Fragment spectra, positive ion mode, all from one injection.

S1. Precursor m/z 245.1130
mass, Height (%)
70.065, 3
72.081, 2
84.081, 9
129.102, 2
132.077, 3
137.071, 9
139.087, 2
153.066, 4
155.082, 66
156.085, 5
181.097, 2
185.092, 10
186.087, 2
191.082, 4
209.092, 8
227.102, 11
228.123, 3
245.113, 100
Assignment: C10H17N2O5+; most likely C10H16N2O5 as [M+H]+. No structure assigned. RT 0.3 min.
Peak formulas, by exact mass: 245.113: C10H17N2O5+ precursor; 227.102: C10H15N2O4+ (loss of H2O); 209.092: C10H13N2O3+ (loss of 2 H2O); 191.082: C10H11N2O2+ (loss of 3 H2O); 185.092: C8H13N2O3+ (loss of C2H4O2); 155.082: C7H11N2O2+ (loss of C3H6O3); 153.066: C7H9N2O2+ (loss of C3H8O3); 137.071: C7H9N2O+ (loss of C3H8O4); 84.081: C5H10N+ (loss of C5H7NO5); 70.065: C4H8N+ (loss of C6H9NO5)

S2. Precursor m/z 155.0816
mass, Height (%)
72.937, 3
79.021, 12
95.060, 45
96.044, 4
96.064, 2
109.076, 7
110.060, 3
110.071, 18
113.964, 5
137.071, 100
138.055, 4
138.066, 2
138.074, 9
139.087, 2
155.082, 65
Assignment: C7H11N2O2+; most likely C7H10N2O2 as [M+H]+. No structure assigned. RT 0.3 min.
Possible structures for C7H10N2O2 [M+H]+ (probability): 3-(1-methylimidazol-4-yl)propanoic acid, Cn1cnc(CCC(=O)O)c1, p=0.13; something else, p=0.87
Peak formulas, by exact mass: 155.082: C7H11N2O2+ precursor; 138.055: C7H8NO2+ (loss of NH3); 137.071: C7H9N2O+ (loss of H2O); 109.076: C6H9N2+ (loss of CH2O2); 95.060: C5H7N2+ (loss of C2H4O2)

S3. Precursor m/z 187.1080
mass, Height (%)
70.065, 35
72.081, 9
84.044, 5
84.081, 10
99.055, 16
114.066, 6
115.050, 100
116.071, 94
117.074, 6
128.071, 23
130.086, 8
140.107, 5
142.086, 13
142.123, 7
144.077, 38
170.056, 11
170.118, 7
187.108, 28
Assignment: C8H15N2O3+; most likely C8H14N2O3 as [M+H]+. No structure assigned. RT 0.3 min.
Possible structures for C8H14N2O3 [M+H]+ (probability): Alanyl-proline, CC(N)C(=O)N1CCCC1C(=O)O, p=0.47; 1-[2-(methylamino)acetyl]pyrrolidine-2-carboxylic acid, CNCC(=O)N1CCCC1C(=O)O, p=0.04; something else, p=0.49
Peak formulas, by exact mass: 187.108: C8H15N2O3+ precursor; 142.086: C7H12NO2+ (loss of CH3NO); 130.086: C6H12NO2+ (loss of C2H3NO); 128.071: C6H10NO2+ (loss of C2H5NO); 116.071: C5H10NO2+ (loss of C3H5NO); 115.050: C4H7N2O2+ (loss of C4H8O); 99.055: C4H7N2O+ (loss of C4H8O2); 84.081: C5H10N+ (loss of C3H5NO3); 84.044: C4H6NO+ (loss of C4H9NO2); 72.081: C4H10N+ (loss of C4H5NO3); 70.065: C4H8N+ (loss of C4H7NO3)

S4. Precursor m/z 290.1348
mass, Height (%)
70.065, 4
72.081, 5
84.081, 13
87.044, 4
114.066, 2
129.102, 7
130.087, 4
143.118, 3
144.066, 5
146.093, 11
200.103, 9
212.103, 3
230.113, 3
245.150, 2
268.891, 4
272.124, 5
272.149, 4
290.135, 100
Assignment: Ion formula probably C11H20N3O6+. RT 0.3 min.
Peak formulas, by exact mass: 290.135: C11H20N3O6+ precursor; 272.124: C11H18N3O5+ (loss of H2O); 230.113: C9H16N3O4+ (loss of C2H4O2); 212.103: C9H14N3O3+ (loss of C2H6O3); 200.103: C8H14N3O3+ (loss of C3H6O3); 146.093: C5H12N3O2+ (loss of C6H8O4); 144.066: C6H10NO3+ (loss of C5H10N2O3); 143.118: C7H15N2O+ (loss of C4H5NO5); 130.087: C6H12NO2+ (loss of C5H8N2O4); 129.102: C6H13N2O+ (loss of C5H7NO5); 114.066: C4H8N3O+ (loss of C7H12O5); 87.044: C4H7O2+; 84.081: C5H10N+; 72.081: C4H10N+; 70.065: C4H8N+

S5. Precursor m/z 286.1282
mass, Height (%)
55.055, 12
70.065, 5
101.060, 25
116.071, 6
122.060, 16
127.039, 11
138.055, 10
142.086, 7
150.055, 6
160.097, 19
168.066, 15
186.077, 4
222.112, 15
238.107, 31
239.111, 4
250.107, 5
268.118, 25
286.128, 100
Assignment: C13H20NO6+ fits the precursor and fragments; [M+H]+ of C13H19NO6. Structure not assigned. RT 0.3 min.
Peak formulas, by exact mass: 286.128: C13H20NO6+ precursor; 268.118: C13H18NO5+ (loss of H2O); 250.107: C13H16NO4+ (loss of 2 H2O); 238.107: C12H16NO4+ (loss of CH4O2); 222.112: C12H16NO3+ (loss of CH2O2 + H2O); 186.077: C8H12NO4+ (loss of C5H8O2); 168.066: C8H10NO3+ (loss of C5H10O3); 160.097: C7H14NO3+ (loss of C6H6O3); 150.055: C8H8NO2+ (loss of C5H12O4); 142.086: C7H12NO2+ (loss of C6H8O4); 138.055: C7H8NO2+ (loss of C6H12O4); 127.039: C6H7O3+ (loss of C7H13NO3); 122.060: C7H8NO+ (loss of C6H12O5); 116.071: C5H10NO2+ (loss of C8H10O4); 101.060: C5H9O2+ (loss of C8H11NO4); 70.065: C4H8N+; 55.055: C4H7+

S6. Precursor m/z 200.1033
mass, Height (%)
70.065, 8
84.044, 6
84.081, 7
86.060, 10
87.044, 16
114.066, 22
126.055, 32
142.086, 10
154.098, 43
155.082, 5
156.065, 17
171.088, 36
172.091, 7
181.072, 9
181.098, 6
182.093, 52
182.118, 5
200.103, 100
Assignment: The ion is C8H14N3O3+. RT 0.3 min.
Peak formulas, by exact mass: 200.103: C8H14N3O3+ precursor; 182.093: C8H12N3O2+ (loss of H2O); 155.082: C7H11N2O2+ (loss of CH3NO); 154.098: C7H12N3O+ (loss of CH2O2); 142.086: C7H12NO2+ (loss of CH2N2O); 126.055: C6H8NO2+ (loss of C2H6N2O); 114.066: C4H8N3O+ (loss of C4H6O2); 87.044: C4H7O2+ (loss of C4H7N3O); 86.060: C4H8NO+ (loss of C4H6N2O2); 84.081: C5H10N+ (loss of C3H4N2O3); 84.044: C4H6NO+ (loss of C4H8N2O2); 70.065: C4H8N+ (loss of C4H6N2O3)

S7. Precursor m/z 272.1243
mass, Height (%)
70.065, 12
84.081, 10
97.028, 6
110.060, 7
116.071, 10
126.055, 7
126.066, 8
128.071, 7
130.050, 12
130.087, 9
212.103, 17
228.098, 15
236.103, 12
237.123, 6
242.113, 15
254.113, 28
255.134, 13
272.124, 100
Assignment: The ion is C11H18N3O5+. RT 0.4 min.
Peak formulas, by exact mass: 272.124: C11H18N3O5+ precursor; 254.113: C11H16N3O4+ (loss of H2O); 242.113: C10H16N3O4+ (loss of CH2O); 236.103: C11H14N3O3+ (loss of 2 H2O); 228.098: C9H14N3O4+ (loss of C2H4O); 212.103: C9H14N3O3+ (loss of C2H4O2); 130.087: C6H12NO2+ (loss of C5H6N2O3); 130.050: C5H8NO3+ (loss of C6H10N2O2); 128.071: C6H10NO2+ (loss of C5H8N2O3); 126.066: C5H8N3O+ (loss of C6H10O4); 126.055: C6H8NO2+ (loss of C5H10N2O3); 116.071: C5H10NO2+ (loss of C6H8N2O3); 110.060: C6H8NO+ (loss of C5H10N2O4); 97.028: C5H5O2+ (loss of C6H13N3O3); 84.081: C5H10N+ (loss of C6H8N2O5); 70.065: C4H8N+

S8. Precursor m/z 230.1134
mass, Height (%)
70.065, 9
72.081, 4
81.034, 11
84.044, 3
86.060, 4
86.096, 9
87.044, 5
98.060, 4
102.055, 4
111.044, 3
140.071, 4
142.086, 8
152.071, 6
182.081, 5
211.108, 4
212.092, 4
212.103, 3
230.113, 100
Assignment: The ion is C9H16N3O4+. RT 0.4 min.
Peak formulas, by exact mass: 230.113: C9H16N3O4+ precursor; 212.103: C9H14N3O3+ (loss of H2O); 152.071: C8H10NO2+ (loss of CH6N2O2); 142.086: C7H12NO2+ (loss of C2H4N2O2); 140.071: C7H10NO2+ (loss of C2H6N2O2); 111.044: C6H7O2+ (loss of C3H9N3O2); 102.055: C4H8NO2+ (loss of C5H8N2O2); 98.060: C5H8NO+ (loss of C4H8N2O3); 87.044: C4H7O2+ (loss of C5H9N3O2); 86.096: C5H12N+ (loss of C4H4N2O4); 86.060: C4H8NO+ (loss of C5H8N2O3); 84.044: C4H6NO+ (loss of C5H10N2O3); 81.034: C5H5O+ (loss of C4H11N3O3); 72.081: C4H10N+ (loss of C5H6N2O4); 70.065: C4H8N+ (loss of C5H8N2O4)

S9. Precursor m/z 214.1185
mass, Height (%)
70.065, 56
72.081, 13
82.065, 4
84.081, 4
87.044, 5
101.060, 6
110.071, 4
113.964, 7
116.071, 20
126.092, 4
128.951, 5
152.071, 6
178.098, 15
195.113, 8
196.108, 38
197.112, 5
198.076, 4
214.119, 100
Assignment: C9H16N3O3+; most likely C9H15N3O3 as [M+H]+. No structure assigned. RT 0.4 min.
Peak formulas, by exact mass: 214.119: C9H16N3O3+ precursor; 196.108: C9H14N3O2+ (loss of H2O); 178.098: C9H12N3O+ (loss of 2 H2O); 152.071: C8H10NO2+ (loss of CH6N2O); 126.092: C7H12NO+ (loss of C2H4N2O2); 116.071: C5H10NO2+ (loss of C4H6N2O); 110.071: C5H8N3+ (loss of C4H8O3); 101.060: C5H9O2+ (loss of C4H7N3O); 87.044: C4H7O2+ (loss of C5H9N3O); 84.081: C5H10N+ (loss of C4H6N2O3); 82.065: C5H8N+ (loss of C4H8N2O3); 72.081: C4H10N+ (loss of C5H6N2O3); 70.065: C4H8N+ (loss of C5H8N2O3)

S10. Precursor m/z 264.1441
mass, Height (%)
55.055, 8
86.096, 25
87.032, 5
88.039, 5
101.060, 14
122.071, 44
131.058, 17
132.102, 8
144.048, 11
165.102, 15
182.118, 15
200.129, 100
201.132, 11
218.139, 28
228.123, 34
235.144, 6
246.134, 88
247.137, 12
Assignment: C11H22NO6+; most likely C11H21NO6 as [M+H]+. No structure assigned. RT 0.4 min.
Peak formulas, by exact mass: 246.134: C11H20NO5+ (loss of H2O); 228.123: C11H18NO4+ (loss of 2 H2O); 218.139: C10H20NO4+ (loss of CH2O2); 200.129: C10H18NO3+ (loss of CH2O2 + H2O); 182.118: C10H16NO2+ (loss of CH6O4); 132.102: C6H14NO2+ (loss of C5H8O4); 101.060: C5H9O2+ (loss of C6H13NO4); 88.039: C3H6NO2+ (loss of C8H16O4); 86.096: C5H12N+ (loss of C6H10O6); 55.055: C4H7+

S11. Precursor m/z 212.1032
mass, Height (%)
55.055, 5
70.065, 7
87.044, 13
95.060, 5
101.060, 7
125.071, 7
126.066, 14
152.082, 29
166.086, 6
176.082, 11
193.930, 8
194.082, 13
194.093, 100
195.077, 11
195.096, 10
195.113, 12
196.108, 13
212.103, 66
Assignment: The ion is C9H14N3O3+. RT 0.4 min.
Peak formulas, by exact mass: 212.103: C9H14N3O3+ precursor; 195.077: C9H11N2O3+ (loss of NH3); 194.093: C9H12N3O2+ (loss of H2O); 176.082: C9H10N3O+ (loss of 2 H2O); 152.082: C7H10N3O+ (loss of C2H4O2); 126.066: C5H8N3O+ (loss of C4H6O2); 125.071: C6H9N2O+ (loss of C3H5NO2); 101.060: C5H9O2+ (loss of C4H5N3O); 95.060: C5H7N2+ (loss of C4H7NO3); 87.044: C4H7O2+ (loss of C5H7N3O); 70.065: C4H8N+ (loss of C5H6N2O3); 55.055: C4H7+ (loss of C5H7N3O3)

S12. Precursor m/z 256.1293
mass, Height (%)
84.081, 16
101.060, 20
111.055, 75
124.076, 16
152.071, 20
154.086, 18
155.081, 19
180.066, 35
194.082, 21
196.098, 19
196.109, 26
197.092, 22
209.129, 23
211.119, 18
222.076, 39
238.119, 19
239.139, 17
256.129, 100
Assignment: The ion is C11H18N3O4+. RT 0.4 min.
Peak formulas, by exact mass: 256.129: C11H18N3O4+ precursor; 238.119: C11H16N3O3+ (loss of H2O); 197.092: C9H13N2O3+ (loss of C2H5NO); 196.109: C9H14N3O2+ (loss of C2H4O2); 196.098: C10H14NO3+ (loss of CH4N2O); 194.082: C10H12NO3+ (loss of CH6N2O); 180.066: C9H10NO3+ (loss of C2H8N2O); 155.081: C7H11N2O2+ (loss of C4H7NO2); 154.086: C8H12NO2+ (loss of C3H6N2O2); 152.071: C8H10NO2+ (loss of C3H8N2O2); 124.076: C7H10NO+ (loss of C4H8N2O3); 111.055: C5H7N2O+ (loss of C6H11NO3); 101.060: C5H9O2+ (loss of C6H9N3O2); 84.081: C5H10N+ (loss of C6H8N2O4)

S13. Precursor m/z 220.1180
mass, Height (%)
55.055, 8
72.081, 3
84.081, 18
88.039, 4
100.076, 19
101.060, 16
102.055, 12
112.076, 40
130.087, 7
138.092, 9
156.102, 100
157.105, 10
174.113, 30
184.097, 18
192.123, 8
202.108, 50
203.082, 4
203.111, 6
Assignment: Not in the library, but it fragments like a known compound (CC(O)C(NC(C)C(O)O)C(=O)O) offset by +26.0157 = +C2H2. 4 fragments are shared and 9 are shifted. So [M+H]+ of C9H17NO5. The formula is firmer than the structure. RT 0.5 min.
Peak formulas, by exact mass: 202.108: C9H16NO4+ (loss of H2O); 184.097: C9H14NO3+ (loss of 2 H2O); 174.113: C8H16NO3+ (loss of CH2O2); 156.102: C8H14NO2+ (loss of CH2O2 + H2O); 138.092: C8H12NO+ (loss of CH6O4); 130.087: C6H12NO2+ (loss of C3H6O3); 112.076: C6H10NO+ (loss of C3H8O4); 102.055: C4H8NO2+ (loss of C5H10O3); 100.076: C5H10NO+ (loss of C4H8O4); 88.039: C3H6NO2+ (loss of C6H12O3); 84.081: C5H10N+ (loss of C4H8O5)

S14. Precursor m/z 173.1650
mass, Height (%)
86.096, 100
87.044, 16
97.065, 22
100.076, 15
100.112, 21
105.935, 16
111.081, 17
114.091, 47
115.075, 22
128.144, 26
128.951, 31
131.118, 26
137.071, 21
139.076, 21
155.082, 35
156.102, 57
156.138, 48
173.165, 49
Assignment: C9H21N2O+; most likely C9H20N2O as [M+H]+. No structure assigned. RT 0.5 min.
Peak formulas, by exact mass: 173.165: C9H21N2O+ precursor; 156.138: C9H18NO+ (loss of NH3); 131.118: C6H15N2O+ (loss of C3H6); 128.144: C8H18N+ (loss of CH3NO); 114.091: C6H12NO+ (loss of C3H9N); 100.112: C6H14N+ (loss of C3H7NO); 100.076: C5H10NO+ (loss of C4H11N); 86.096: C5H12N+ (loss of C4H9NO)

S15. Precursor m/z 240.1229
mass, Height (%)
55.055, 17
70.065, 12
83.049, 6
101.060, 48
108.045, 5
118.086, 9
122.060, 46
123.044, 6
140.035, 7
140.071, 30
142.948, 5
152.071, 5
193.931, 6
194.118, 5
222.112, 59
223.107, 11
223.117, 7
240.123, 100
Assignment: The ion is C12H18NO4+. RT 0.5 min.
Peak formulas, by exact mass: 240.123: C12H18NO4+ precursor; 222.112: C12H16NO3+ (loss of H2O); 194.118: C11H16NO2+ (loss of CH2O2); 152.071: C8H10NO2+ (loss of C4H8O2); 140.071: C7H10NO2+ (loss of C5H8O2); 140.035: C6H6NO3+ (loss of C6H12O); 123.044: C7H7O2+ (loss of C5H11NO2); 122.060: C7H8NO+ (loss of C5H10O3); 118.086: C5H12NO2+ (loss of C7H6O2); 108.045: C6H6NO+ (loss of C6H12O3); 101.060: C5H9O2+ (loss of C7H9NO2); 83.049: C5H7O+ (loss of C7H11NO3); 70.065: C4H8N+ (loss of C8H10O4); 55.055: C4H7+ (loss of C8H11NO4)

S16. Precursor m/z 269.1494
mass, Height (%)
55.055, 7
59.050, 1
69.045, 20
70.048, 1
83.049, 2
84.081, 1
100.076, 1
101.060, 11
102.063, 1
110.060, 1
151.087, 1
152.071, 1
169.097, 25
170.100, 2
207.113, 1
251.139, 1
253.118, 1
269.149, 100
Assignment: Ion formula probably C13H21N2O4+. Another ion of the same compound would help confirm this. RT 0.5 min.
Peak formulas, by exact mass: 269.149: C13H21N2O4+ precursor; 169.097: C8H13N2O2+ (loss of C5H8O2); 101.060: C5H9O2+ (loss of C8H12N2O2); 83.049: C5H7O+ (loss of C8H14N2O3); 69.045: C3H5N2+; 59.050: C3H7O+; 55.055: C4H7+

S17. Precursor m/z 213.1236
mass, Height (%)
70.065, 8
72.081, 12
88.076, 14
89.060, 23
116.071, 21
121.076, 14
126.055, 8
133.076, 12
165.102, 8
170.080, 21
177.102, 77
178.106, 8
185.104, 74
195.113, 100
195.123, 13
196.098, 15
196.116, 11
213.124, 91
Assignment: C10H17N2O3+; most likely C10H16N2O3 as [M+H]+. No structure assigned. RT 0.5 min.
Possible structures for C10H16N2O3 [M+H]+ (probability): OCCc1cnc(CCO)c(CCO)n1 (in silico), p=0.16; something else, p=0.84
Peak formulas, by exact mass: 213.124: C10H17N2O3+ precursor; 196.098: C10H14NO3+ (loss of NH3); 195.113: C10H15N2O2+ (loss of H2O); 177.102: C10H13N2O+ (loss of 2 H2O); 165.102: C9H13N2O+ (loss of CH4O2); 133.076: C8H9N2+ (loss of C2H8O3); 126.055: C6H8NO2+ (loss of C4H9NO); 121.076: C7H9N2+ (loss of C3H8O3); 116.071: C5H10NO2+ (loss of C5H7NO); 89.060: C4H9O2+ (loss of C6H8N2O); 88.076: C4H10NO+ (loss of C6H7NO2); 72.081: C4H10N+ (loss of C6H7NO3); 70.065: C4H8N+ (loss of C6H9NO3)

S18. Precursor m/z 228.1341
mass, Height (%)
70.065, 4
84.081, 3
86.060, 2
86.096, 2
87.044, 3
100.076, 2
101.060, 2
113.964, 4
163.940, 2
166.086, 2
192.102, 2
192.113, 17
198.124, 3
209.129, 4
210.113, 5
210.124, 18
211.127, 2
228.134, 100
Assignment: The ion is C10H18N3O3+. RT 0.5 min.
Possible structures for C10H17N3O3 [M+H]+ (probability): CC(O)CNC(Cc1cncn1C)C(=O)O, p=0.17; CC(CO)NC(Cc1cncn1C)C(=O)O, p=0.08; something else, p=0.75
Peak formulas, by exact mass: 228.134: C10H18N3O3+ precursor; 210.124: C10H16N3O2+ (loss of H2O); 198.124: C9H16N3O2+ (loss of CH2O); 192.113: C10H14N3O+ (loss of 2 H2O); 166.086: C9H12NO2+ (loss of CH6N2O); 101.060: C5H9O2+ (loss of C5H9N3O); 100.076: C5H10NO+ (loss of C5H8N2O2); 87.044: C4H7O2+ (loss of C6H11N3O); 86.096: C5H12N+ (loss of C5H6N2O3); 86.060: C4H8NO+ (loss of C6H10N2O2); 84.081: C5H10N+ (loss of C5H8N2O3); 70.065: C4H8N+ (loss of C6H10N2O3)

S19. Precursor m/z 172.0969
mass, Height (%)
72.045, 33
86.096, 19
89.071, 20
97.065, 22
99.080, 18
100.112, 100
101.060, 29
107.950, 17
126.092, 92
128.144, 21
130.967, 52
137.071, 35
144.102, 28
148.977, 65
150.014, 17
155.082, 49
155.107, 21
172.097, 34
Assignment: The ion is C8H14NO3+. RT 0.6 min.
Peak formulas, by exact mass: 172.097: C8H14NO3+ precursor; 144.102: C7H14NO2+ (loss of CO); 126.092: C7H12NO+ (loss of CH2O2); 101.060: C5H9O2+ (loss of C3H5NO); 100.112: C6H14N+ (loss of C2O3); 99.080: C6H11O+ (loss of C2H3NO2); 97.065: C6H9O+ (loss of C2H5NO2); 86.096: C5H12N+ (loss of C3H2O3); 72.045: C3H6NO+ (loss of C5H8O2)

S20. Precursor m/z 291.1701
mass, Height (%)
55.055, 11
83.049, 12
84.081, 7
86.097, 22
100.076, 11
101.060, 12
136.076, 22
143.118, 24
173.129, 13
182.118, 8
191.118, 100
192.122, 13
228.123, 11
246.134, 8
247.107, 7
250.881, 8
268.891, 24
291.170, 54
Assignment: The ion is C16H23N2O3+. RT 0.6 min.
Peak formulas, by exact mass: 291.170: C16H23N2O3+ precursor; 247.107: C13H15N2O3+ (loss of C3H8); 191.118: C11H15N2O+ (loss of C5H8O2); 182.118: C10H16NO2+ (loss of C6H7NO); 173.129: C8H17N2O2+ (loss of C8H6O); 143.118: C7H15N2O+ (loss of C9H8O2); 136.076: C8H10NO+ (loss of C8H13NO2); 101.060: C5H9O2+ (loss of C11H14N2O); 100.076: C5H10NO+ (loss of C11H13NO2); 86.097: C5H12N+; 84.081: C5H10N+; 83.049: C5H7O+; 55.055: C4H7+

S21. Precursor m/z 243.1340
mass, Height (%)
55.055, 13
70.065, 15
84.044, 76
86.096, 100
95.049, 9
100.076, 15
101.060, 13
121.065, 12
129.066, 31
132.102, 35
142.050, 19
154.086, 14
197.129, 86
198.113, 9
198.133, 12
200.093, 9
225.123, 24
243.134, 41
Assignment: The ion is C11H19N2O4+. RT 0.6 min.
Peak formulas, by exact mass: 243.134: C11H19N2O4+ precursor; 225.123: C11H17N2O3+ (loss of H2O); 200.093: C9H14NO4+ (loss of C2H5N); 198.113: C10H16NO3+ (loss of CH3NO); 197.129: C10H17N2O2+ (loss of CH2O2); 154.086: C8H12NO2+ (loss of C3H7NO2); 142.050: C6H8NO3+ (loss of C5H11NO); 132.102: C6H14NO2+ (loss of C5H5NO2); 129.066: C5H9N2O2+ (loss of C6H10O2); 121.065: C8H9O+ (loss of C3H10N2O3); 101.060: C5H9O2+ (loss of C6H10N2O2); 100.076: C5H10NO+ (loss of C6H9NO3); 95.049: C6H7O+ (loss of C5H12N2O3); 86.096: C5H12N+ (loss of C6H7NO4); 84.044: C4H6NO+ (loss of C7H13NO3); 70.065: C4H8N+ (loss of C7H11NO4); 55.055: C4H7+ (loss of C7H12N2O4)

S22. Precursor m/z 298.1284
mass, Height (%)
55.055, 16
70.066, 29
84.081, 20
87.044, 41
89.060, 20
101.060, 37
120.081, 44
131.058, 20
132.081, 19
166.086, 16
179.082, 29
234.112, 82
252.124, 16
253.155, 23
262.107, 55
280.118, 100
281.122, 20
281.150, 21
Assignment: C14H20NO6+; most likely C14H19NO6 as [M+H]+. No structure assigned. RT 0.6 min.
Peak formulas, by exact mass: 280.118: C14H18NO5+ (loss of H2O); 262.107: C14H16NO4+ (loss of 2 H2O); 252.124: C13H18NO4+ (loss of CH2O2); 234.112: C13H16NO3+ (loss of CH2O2 + H2O); 166.086: C9H12NO2+ (loss of C5H8O4); 132.081: C9H10N+ (loss of C5H10O6); 120.081: C8H10N+ (loss of C6H10O6); 101.060: C5H9O2+ (loss of C9H11NO4); 89.060: C4H9O2+; 87.044: C4H7O2+; 84.081: C5H10N+; 70.066: C4H8N+; 55.055: C4H7+

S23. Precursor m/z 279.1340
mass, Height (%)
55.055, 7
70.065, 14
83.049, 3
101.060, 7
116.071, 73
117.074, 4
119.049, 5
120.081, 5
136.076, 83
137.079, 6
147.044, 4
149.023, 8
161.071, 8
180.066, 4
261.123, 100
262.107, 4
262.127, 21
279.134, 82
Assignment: C14H19N2O4+; most likely C14H18N2O4 as [M+H]+. No structure assigned. RT 0.6 min.
Possible structures for C14H18N2O4 [M+H]+ (probability): tyrosyl-proline, NC(Cc1ccc(O)cc1)C(=O)N1CCCC1C(=O)O, p=0.30; something else, p=0.70
Peak formulas, by exact mass: 279.134: C14H19N2O4+ precursor; 262.107: C14H16NO4+ (loss of NH3); 261.123: C14H17N2O3+ (loss of H2O); 180.066: C9H10NO3+ (loss of C5H9NO); 161.071: C9H9N2O+ (loss of C5H10O3); 149.023: C8H5O3+ (loss of C6H14N2O); 136.076: C8H10NO+ (loss of C6H9NO3); 120.081: C8H10N+ (loss of C6H9NO4); 119.049: C8H7O+ (loss of C6H12N2O3); 116.071: C5H10NO2+ (loss of C9H9NO2); 101.060: C5H9O2+ (loss of C9H10N2O2); 70.065: C4H8N+; 55.055: C4H7+

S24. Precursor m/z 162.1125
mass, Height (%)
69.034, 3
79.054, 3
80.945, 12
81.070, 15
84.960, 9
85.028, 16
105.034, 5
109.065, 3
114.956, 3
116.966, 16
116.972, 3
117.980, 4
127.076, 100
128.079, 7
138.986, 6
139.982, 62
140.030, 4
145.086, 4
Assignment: C7H16NO3+; most likely C7H12O3 as [M+NH4]+. No structure assigned. RT 0.6 min.
Peak formulas, by exact mass: 127.076: C7H11O2+ (loss of H2O + NH3); 85.028: C4H5O2+ (loss of C3H11NO); 81.070: C6H9+ (loss of CH7NO3)

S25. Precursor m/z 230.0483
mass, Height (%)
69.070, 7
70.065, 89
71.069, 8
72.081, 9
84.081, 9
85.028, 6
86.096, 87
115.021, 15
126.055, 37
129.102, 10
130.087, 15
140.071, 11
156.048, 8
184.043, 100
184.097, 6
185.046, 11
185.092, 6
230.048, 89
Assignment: C9H12NO4S+; most likely C9H11NO4S as [M+H]+. No structure assigned. Class: Carboxylic acids and derivatives. RT 0.6 min.
Possible structures for C9H11NO4S [M+H]+ (probability): CC1=C(C)C(=O)N(C(CS)C(=O)O)C1=O (in silico), p=0.07; CC1=C(O)C(=O)C2(C)SCC(C(=O)O)N12, p=0.05; something else, p=0.88
Peak formulas, by exact mass: 230.048: C9H12NO4S+ precursor; 184.043: C8H10NO2S+ (loss of CH2O2); 156.048: C7H10NOS+ (loss of C2H2O3); 140.071: C7H10NO2+ (loss of C2H2O2S); 130.087: C6H12NO2+ (loss of C3O2S); 126.055: C6H8NO2+ (loss of C3H4O2S); 115.021: C5H7OS+ (loss of C4H5NO3); 85.028: C4H5O2+ (loss of C5H7NO2S); 84.081: C5H10N+ (loss of C4H2O4S); 70.065: C4H8N+ (loss of C5H4O4S); 69.070: C5H9+ (loss of C4H3NO4S)

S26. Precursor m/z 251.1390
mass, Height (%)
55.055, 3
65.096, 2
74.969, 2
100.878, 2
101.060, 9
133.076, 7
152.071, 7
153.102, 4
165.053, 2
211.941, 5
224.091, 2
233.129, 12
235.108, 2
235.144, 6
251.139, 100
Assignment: The ion is C13H19N2O3+. RT 0.7 min.
Peak formulas, by exact mass: 251.139: C13H19N2O3+ precursor; 235.108: C12H15N2O3+ (loss of CH4); 233.129: C13H17N2O2+ (loss of H2O); 153.102: C8H13N2O+ (loss of C5H6O2); 152.071: C8H10NO2+ (loss of C5H9NO); 133.076: C8H9N2+ (loss of C5H10O3); 101.060: C5H9O2+ (loss of C8H10N2O); 55.055: C4H7+ (loss of C9H12N2O3)

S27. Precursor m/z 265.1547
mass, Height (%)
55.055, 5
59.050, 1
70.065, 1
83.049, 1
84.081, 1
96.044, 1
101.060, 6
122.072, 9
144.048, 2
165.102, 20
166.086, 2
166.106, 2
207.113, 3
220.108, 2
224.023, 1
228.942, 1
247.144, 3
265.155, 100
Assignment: The ion is C14H21N2O3+. RT 0.7 min.
Peak formulas, by exact mass: 265.155: C14H21N2O3+ precursor; 247.144: C14H19N2O2+ (loss of H2O); 207.113: C11H15N2O2+ (loss of C3H6O); 166.086: C9H12NO2+ (loss of C5H9NO); 165.102: C9H13N2O+ (loss of C5H8O2); 101.060: C5H9O2+ (loss of C9H12N2O); 96.044: C5H6NO+ (loss of C9H15NO2); 84.081: C5H10N+ (loss of C9H11NO3); 83.049: C5H7O+ (loss of C9H14N2O2); 70.065: C4H8N+ (loss of C10H13NO3); 59.050: C3H7O+; 55.055: C4H7+

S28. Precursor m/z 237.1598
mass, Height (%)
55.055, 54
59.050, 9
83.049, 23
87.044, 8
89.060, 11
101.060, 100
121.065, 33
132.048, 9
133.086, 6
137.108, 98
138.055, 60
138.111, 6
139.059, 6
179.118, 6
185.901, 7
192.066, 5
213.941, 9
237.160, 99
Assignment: The ion is C13H21N2O2+. RT 0.8 min.
Peak formulas, by exact mass: 237.160: C13H21N2O2+ precursor; 179.118: C10H15N2O+ (loss of C3H6O); 138.055: C7H8NO2+ (loss of C6H13N); 137.108: C8H13N2+ (loss of C5H8O2); 121.065: C8H9O+ (loss of C5H12N2O); 101.060: C5H9O2+ (loss of C8H12N2); 87.044: C4H7O2+ (loss of C9H14N2); 83.049: C5H7O+ (loss of C8H14N2O); 59.050: C3H7O+ (loss of C10H14N2O); 55.055: C4H7+ (loss of C9H14N2O2)

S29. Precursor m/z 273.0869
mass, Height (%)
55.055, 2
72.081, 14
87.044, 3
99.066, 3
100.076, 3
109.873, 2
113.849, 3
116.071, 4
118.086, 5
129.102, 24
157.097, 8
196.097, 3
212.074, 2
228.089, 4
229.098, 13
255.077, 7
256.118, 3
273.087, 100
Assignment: Level 4: C14H12N2O4 | [M+H]+. RT 0.8 min.
Peak formulas, by exact mass: 273.087: C14H13N2O4+ precursor; 255.077: C14H11N2O3+ (loss of H2O); 229.098: C13H13N2O2+ (loss of CO2); 228.089: C13H12N2O2+•; 87.044: C4H7O2+ (loss of C10H6N2O2); 55.055: C4H7+
